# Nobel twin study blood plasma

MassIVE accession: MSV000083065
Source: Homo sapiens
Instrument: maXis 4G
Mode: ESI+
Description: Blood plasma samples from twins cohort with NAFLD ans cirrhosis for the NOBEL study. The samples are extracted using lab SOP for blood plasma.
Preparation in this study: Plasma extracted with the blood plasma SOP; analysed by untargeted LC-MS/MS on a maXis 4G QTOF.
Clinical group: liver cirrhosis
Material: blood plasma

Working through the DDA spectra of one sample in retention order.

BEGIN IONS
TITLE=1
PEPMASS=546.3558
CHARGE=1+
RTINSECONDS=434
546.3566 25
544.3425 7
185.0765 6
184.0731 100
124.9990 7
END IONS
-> [M+H]+ of LPC 20:3, C28H52NO7P (rule-based lipid annotation).
Peak assignments: 124.9990 C2H6O4P+; 184.0731 C5H15NO4P+; 546.3566 C28H53NO7P+ precursor

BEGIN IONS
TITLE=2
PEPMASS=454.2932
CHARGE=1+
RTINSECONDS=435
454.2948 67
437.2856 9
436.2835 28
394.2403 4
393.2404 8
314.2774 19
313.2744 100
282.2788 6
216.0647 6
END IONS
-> lysophosphatidylethanolamine; LPE 16:0; C21H44NO7P; [M+H]+. The spectrum gives chain length, not branching or attachment site.
Peak assignments: 282.2788 C18H36NO+; 313.2744 C19H37O3+; 393.2404 C19H38O6P+; 454.2948 C21H45NO7P+ precursor

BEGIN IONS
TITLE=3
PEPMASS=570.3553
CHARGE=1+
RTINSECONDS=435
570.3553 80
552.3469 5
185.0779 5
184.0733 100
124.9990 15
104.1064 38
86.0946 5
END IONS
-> Lipid: LPC 22:5 (C30H52NO7P, [M+H]+).
Peak assignments: 104.1064 C5H14NO+; 124.9990 C2H6O4P+; 184.0733 C5H15NO4P+; 570.3553 C30H53NO7P+ precursor

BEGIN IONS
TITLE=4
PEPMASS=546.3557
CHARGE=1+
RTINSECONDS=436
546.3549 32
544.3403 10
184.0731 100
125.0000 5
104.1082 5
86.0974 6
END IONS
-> Level 3: LPC 20:3 | C28H52NO7P | [M+H]+. Double-bond position and branching are not determined.
Peak assignments: 125.0000 C2H6O4P+; 184.0731 C5H15NO4P+; 546.3549 C28H53NO7P+ precursor

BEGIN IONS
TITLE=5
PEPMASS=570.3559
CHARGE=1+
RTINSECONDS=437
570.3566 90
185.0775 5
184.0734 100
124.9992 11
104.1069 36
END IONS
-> lysophosphatidylcholine; LPC 22:5; C30H52NO7P; [M+H]+.
Peak assignments: 104.1069 C5H14NO+; 124.9992 C2H6O4P+; 184.0734 C5H15NO4P+; 570.3566 C30H53NO7P+ precursor

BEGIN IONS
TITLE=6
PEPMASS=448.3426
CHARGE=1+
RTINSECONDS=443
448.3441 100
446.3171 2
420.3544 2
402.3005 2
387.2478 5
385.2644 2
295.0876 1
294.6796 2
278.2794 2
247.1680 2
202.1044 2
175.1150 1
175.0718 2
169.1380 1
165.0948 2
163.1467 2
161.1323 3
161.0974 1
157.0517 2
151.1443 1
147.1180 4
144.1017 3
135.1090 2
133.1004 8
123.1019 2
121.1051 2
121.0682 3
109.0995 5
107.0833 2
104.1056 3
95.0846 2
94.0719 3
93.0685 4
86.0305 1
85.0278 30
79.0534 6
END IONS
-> Composition C27H46NO4+; not identified further. Estimated probability 0.99.
Peak assignments: 79.0534 C6H7+; 85.0278 C4H5O2+; 95.0846 C7H11+; 133.1004 C10H13+; 144.1017 C7H14NO2+; 161.1323 C12H17+; 247.1680 C16H23O2+; 402.3005 C25H40NO3+; 448.3441 C27H46NO4+ precursor

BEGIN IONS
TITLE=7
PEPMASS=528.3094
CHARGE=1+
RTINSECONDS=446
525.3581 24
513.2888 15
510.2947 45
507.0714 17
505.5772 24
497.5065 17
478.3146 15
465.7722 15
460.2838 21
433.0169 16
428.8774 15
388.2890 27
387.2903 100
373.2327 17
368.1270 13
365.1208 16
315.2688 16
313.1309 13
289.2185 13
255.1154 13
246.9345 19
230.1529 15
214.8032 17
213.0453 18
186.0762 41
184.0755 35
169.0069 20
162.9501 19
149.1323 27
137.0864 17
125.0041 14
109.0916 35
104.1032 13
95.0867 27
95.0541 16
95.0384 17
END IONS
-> Level 4: C27H47NO7P+.
Peak assignments: 149.1323 C11H17+; 184.0755 C12H10NO+; 186.0762 C8H12NO4+; 230.1529 C15H20NO+; 315.2688 C22H35O+; 387.2903 C25H39O3+

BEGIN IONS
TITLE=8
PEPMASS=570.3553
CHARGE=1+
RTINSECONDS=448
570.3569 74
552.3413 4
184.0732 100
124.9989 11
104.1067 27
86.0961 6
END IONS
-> [M+H]+ of LPC 22:5, C30H52NO7P (rule-based lipid annotation). The chain is known only by its carbons and double bonds.
Peak assignments: 86.0961 C5H12N+; 104.1067 C5H14NO+; 124.9989 C2H6O4P+; 184.0732 C5H15NO4P+; 570.3569 C30H53NO7P+ precursor

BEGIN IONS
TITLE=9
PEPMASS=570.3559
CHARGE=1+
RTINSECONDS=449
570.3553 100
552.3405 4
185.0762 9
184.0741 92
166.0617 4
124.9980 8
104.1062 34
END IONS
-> LPC 22:5, C30H52NO7P, [M+H]+; lysophosphatidylcholine by its class-specific fragments.
Peak assignments: 104.1062 C5H14NO+; 166.0617 C5H13NO3P+; 184.0741 C5H15NO4P+; 570.3553 C30H53NO7P+ precursor

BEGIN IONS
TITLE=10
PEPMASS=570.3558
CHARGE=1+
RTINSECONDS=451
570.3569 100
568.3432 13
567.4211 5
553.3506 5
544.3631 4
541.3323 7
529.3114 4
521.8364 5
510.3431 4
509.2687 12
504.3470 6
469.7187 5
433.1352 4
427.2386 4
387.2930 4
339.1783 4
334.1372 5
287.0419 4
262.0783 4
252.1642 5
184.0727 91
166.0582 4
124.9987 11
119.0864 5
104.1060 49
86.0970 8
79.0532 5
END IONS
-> LPC 22:5, C30H52NO7P, [M+H]+; lysophosphatidylcholine by its class-specific fragments. Double-bond position and branching are not determined.
Peak assignments: 79.0532 C6H7+; 86.0970 C5H12N+; 104.1060 C5H14NO+; 119.0864 C9H11+; 124.9987 C2H6O4P+; 184.0727 C5H15NO4P+; 570.3569 C30H53NO7P+ precursor

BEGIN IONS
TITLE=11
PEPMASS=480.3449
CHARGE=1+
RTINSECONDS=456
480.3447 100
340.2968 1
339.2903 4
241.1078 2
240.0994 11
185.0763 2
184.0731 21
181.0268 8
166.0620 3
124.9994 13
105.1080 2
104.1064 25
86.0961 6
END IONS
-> Likely formula C24H50NO6P ([M+H]+, ion C24H51NO6P+). Class: Glycerophospholipids. Estimated probability 0.98.
Peak assignments: 86.0961 C5H12N+; 104.1064 C5H14NO+; 124.9994 C2H6O4P+; 166.0620 C5H13NO3P+; 184.0731 C5H15NO4P+; 240.0994 C8H19NO5P+; 480.3447 C24H51NO6P+ precursor

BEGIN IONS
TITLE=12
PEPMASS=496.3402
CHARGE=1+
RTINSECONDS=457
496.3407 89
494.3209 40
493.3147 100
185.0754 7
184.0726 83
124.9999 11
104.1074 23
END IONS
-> LPC 16:0, C24H50NO7P, [M+H]+; lysophosphatidylcholine by its class-specific fragments. Branching and the place of the chain on the backbone are not determined.
Peak assignments: 104.1074 C5H14NO+; 124.9999 C2H6O4P+; 184.0726 C5H15NO4P+; 496.3407 C24H51NO7P+ precursor

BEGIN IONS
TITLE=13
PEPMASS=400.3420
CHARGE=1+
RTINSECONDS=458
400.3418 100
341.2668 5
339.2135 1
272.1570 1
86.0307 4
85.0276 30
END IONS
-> Composition C23H46NO4+; not identified further. Class: Fatty Acyls. Estimated probability 1.00.
Peak assignments: 85.0276 C4H5O2+; 400.3418 C23H46NO4+ precursor

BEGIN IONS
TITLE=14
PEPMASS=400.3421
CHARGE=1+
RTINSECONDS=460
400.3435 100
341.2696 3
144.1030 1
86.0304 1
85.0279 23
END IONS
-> Level 3: CAR 16:0 | C23H45NO4 | [M+H]+. The spectrum gives chain length, not branching or attachment site.
Peak assignments: 85.0279 C4H5O2+; 341.2696 C20H37O4+; 400.3435 C23H46NO4+ precursor

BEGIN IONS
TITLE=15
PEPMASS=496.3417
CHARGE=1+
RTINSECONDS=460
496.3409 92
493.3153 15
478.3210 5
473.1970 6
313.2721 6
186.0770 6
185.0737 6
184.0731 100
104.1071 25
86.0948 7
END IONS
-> [M+H]+ of LPC 16:0, C24H50NO7P (rule-based lipid annotation). Branching and the place of the chain on the backbone are not determined.
Peak assignments: 104.1071 C5H14NO+; 184.0731 C5H15NO4P+; 496.3409 C24H51NO7P+ precursor

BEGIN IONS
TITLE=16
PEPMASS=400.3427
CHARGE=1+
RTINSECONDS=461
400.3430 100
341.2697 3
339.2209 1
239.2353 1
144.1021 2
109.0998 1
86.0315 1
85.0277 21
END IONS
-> CAR 16:0, C23H45NO4, [M+H]+; acylcarnitine by its class-specific fragments. Branching and the place of the chain on the backbone are not determined.
Peak assignments: 85.0277 C4H5O2+; 144.1021 C7H14NO2+; 400.3430 C23H46NO4+ precursor

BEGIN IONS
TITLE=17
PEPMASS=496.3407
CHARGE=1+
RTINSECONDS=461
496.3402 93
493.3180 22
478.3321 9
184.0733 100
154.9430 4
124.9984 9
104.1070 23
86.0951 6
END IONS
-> LPC 16:0, C24H50NO7P, [M+H]+; lysophosphatidylcholine by its class-specific fragments. The spectrum gives chain length, not branching or attachment site.
Peak assignments: 104.1070 C5H14NO+; 184.0733 C5H15NO4P+; 496.3402 C24H51NO7P+ precursor

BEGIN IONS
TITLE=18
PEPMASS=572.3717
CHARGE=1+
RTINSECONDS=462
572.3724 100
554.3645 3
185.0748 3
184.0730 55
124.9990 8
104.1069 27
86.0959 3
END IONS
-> Lipid: LPC 22:4 (C30H54NO7P, [M+H]+).
Peak assignments: 86.0959 C5H12N+; 104.1069 C5H14NO+; 124.9990 C2H6O4P+; 184.0730 C5H15NO4P+; 572.3724 C30H55NO7P+ precursor
